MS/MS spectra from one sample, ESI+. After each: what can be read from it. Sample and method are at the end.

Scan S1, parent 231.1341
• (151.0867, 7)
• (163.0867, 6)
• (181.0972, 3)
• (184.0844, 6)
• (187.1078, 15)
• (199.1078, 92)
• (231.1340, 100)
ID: C10H19N2O4+; most likely C10H18N2O4 as [M+H]+. No structure assigned. Estimated probability 0.97. RT 0.9 min.
Annotated peaks: 231.1340 C10H19N2O4+ (precursor); 199.1078 C9H15N2O3+; 187.1078 C8H15N2O3+; 163.0867 C9H11N2O+; 151.0867 C8H11N2O+
Chance of each structure for C10H18N2O4 [M+H]+: COC1=C(NCCO)CC(O)(CO)CC1=N (in silico): 0.21; other: 0.79

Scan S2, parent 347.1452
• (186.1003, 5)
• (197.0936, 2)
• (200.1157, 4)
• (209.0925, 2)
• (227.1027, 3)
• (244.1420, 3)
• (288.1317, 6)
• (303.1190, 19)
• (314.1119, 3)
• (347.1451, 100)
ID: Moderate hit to Porphyra-334, OC(=O)CN=C1CC(O)(CO)CC(NC(C(=O)O)C(C)O)=C1OC; C14H22N2O8 as [M+H]+. The formula is firmer than the structure. RT 0.9 min.
Annotated peaks: 347.1451 C14H23N2O8+ (precursor); 303.1190 C12H19N2O7+; 288.1317 C12H20N2O6+•; 227.1027 C10H15N2O4+; 209.0925 C10H13N2O3+

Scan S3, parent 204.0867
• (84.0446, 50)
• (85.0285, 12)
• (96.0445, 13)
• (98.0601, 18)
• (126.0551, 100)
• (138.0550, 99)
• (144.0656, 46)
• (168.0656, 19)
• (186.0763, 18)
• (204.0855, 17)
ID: Composition C8H14NO5+; not identified further. Estimated probability 1.00. RT 0.9 min.
Annotated peaks: 204.0855 C8H14NO5+ (precursor); 186.0763 C8H12NO4+; 168.0656 C8H10NO3+; 144.0656 C6H10NO3+; 138.0550 C7H8NO2+; 126.0551 C6H8NO2+; 98.0601 C5H8NO+; 96.0445 C5H6NO+; 85.0285 C4H5O2+; 84.0446 C4H6NO+

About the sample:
Source given for the study: environmental samples
MS platform: Q Exactive
Material: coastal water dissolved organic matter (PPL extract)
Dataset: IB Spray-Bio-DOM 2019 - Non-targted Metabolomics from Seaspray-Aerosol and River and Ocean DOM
